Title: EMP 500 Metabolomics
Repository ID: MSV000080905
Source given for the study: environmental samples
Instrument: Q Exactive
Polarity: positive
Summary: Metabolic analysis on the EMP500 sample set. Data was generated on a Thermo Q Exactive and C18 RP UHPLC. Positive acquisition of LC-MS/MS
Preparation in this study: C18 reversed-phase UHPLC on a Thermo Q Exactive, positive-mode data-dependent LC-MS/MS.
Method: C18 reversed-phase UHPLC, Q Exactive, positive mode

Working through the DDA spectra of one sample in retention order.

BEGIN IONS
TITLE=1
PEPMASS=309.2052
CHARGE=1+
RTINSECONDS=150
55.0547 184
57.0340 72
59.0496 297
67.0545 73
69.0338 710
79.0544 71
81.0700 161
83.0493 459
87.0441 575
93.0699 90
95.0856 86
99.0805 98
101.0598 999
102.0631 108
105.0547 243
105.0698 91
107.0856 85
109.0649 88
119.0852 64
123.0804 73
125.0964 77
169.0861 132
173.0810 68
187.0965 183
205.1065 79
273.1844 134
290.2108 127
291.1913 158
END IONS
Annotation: Ion formula C18H29O4+; adduct and structure open. Confidence 1.00.
Annotated peaks: 55.0547 C4H7+ | 57.0340 C3H5O+ | 59.0496 C3H7O+ | 67.0545 C5H7+ | 69.0338 C4H5O+ | 79.0544 C6H7+ | 81.0700 C6H9+ | 83.0493 C5H7O+ | 87.0441 C4H7O2+ | 93.0699 C7H9+ | 95.0856 C7H11+ | 99.0805 C6H11O+ | 101.0598 C5H9O2+ | 105.0547 C4H9O3+ | 105.0698 C8H9+ | 107.0856 C8H11+ | 109.0649 C7H9O+ | 119.0852 C9H11+ | 123.0804 C8H11O+ | 125.0964 C8H13O+ | 169.0861 C9H13O3+ | 173.0810 C8H13O4+ | 187.0965 C9H15O4+ | 273.1844 C18H25O2+

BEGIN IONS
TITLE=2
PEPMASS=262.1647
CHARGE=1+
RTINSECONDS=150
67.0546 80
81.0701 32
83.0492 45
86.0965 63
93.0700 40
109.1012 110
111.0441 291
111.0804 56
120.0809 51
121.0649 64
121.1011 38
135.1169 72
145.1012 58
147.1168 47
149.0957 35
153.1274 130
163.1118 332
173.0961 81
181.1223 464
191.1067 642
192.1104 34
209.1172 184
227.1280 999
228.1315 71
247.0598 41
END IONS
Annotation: Ion formula C12H24NO5+; adduct and structure open. Confidence 1.00.
Annotated peaks: 67.0546 C5H7+ | 83.0492 C5H7O+ | 93.0700 C7H9+ | 109.1012 C8H13+ | 111.0441 C6H7O2+ | 111.0804 C7H11O+ | 121.0649 C8H9O+ | 135.1169 C10H15+ | 145.1012 C11H13+ | 147.1168 C11H15+ | 153.1274 C10H17O+ | 163.1118 C11H15O+ | 173.0961 C12H13O+ | 181.1223 C11H17O2+ | 191.1067 C12H15O2+ | 209.1172 C12H17O3+ | 227.1280 C12H19O4+

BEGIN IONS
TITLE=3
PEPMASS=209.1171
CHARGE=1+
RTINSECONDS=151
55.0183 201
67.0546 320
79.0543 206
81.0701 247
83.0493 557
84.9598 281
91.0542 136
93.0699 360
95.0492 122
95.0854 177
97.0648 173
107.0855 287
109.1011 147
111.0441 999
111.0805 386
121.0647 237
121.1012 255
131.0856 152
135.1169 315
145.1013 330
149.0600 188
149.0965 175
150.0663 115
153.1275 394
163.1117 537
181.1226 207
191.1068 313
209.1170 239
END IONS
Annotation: Ion formula C12H17O3+; adduct and structure open. May be an in-source fragment. Confidence 1.00. May be an in-source fragment of 2.
Annotated peaks: 55.0183 C3H3O+ | 67.0546 C5H7+ | 79.0543 C6H7+ | 81.0701 C6H9+ | 83.0493 C5H7O+ | 91.0542 C7H7+ | 93.0699 C7H9+ | 95.0492 C6H7O+ | 95.0854 C7H11+ | 97.0648 C6H9O+ | 107.0855 C8H11+ | 109.1011 C8H13+ | 111.0441 C6H7O2+ | 111.0805 C7H11O+ | 121.0647 C8H9O+ | 121.1012 C9H13+ | 131.0856 C10H11+ | 135.1169 C10H15+ | 145.1013 C11H13+ | 149.0600 C9H9O2+ | 149.0965 C10H13O+ | 153.1275 C10H17O+ | 163.1117 C11H15O+ | 181.1226 C11H17O2+ | 191.1068 C12H15O2+ | 209.1170 C12H17O3+ precursor

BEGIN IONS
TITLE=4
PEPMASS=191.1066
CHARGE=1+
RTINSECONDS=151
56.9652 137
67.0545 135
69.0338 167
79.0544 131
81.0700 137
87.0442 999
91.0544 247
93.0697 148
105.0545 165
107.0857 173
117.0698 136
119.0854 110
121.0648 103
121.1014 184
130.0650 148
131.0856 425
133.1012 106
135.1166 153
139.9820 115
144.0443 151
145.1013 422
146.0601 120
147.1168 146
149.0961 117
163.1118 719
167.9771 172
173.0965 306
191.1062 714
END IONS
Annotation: Ion formula C12H15O2+; adduct and structure open. May be an in-source fragment. Confidence 1.00.
Annotated peaks: 67.0545 C5H7+ | 69.0338 C4H5O+ | 79.0544 C6H7+ | 81.0700 C6H9+ | 87.0442 C4H7O2+ | 91.0544 C7H7+ | 93.0697 C7H9+ | 107.0857 C8H11+ | 117.0698 C9H9+ | 119.0854 C9H11+ | 121.0648 C8H9O+ | 121.1014 C9H13+ | 131.0856 C10H11+ | 133.1012 C10H13+ | 135.1166 C10H15+ | 145.1013 C11H13+ | 147.1168 C11H15+ | 149.0961 C10H13O+ | 163.1118 C11H15O+ | 173.0965 C12H13O+ | 191.1062 C12H15O2+ precursor

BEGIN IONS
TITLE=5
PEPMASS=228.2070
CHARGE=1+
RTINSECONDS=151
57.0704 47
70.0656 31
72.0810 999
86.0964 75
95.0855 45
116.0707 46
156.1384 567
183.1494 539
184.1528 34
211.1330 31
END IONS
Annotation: Ion formula C12H26N3O+; adduct and structure open. Confidence 0.96.
Annotated peaks: 57.0704 C4H9+ | 72.0810 C4H10N+ | 86.0964 C5H12N+ | 95.0855 C7H11+ | 156.1384 C9H18NO+ | 183.1494 C10H19N2O+
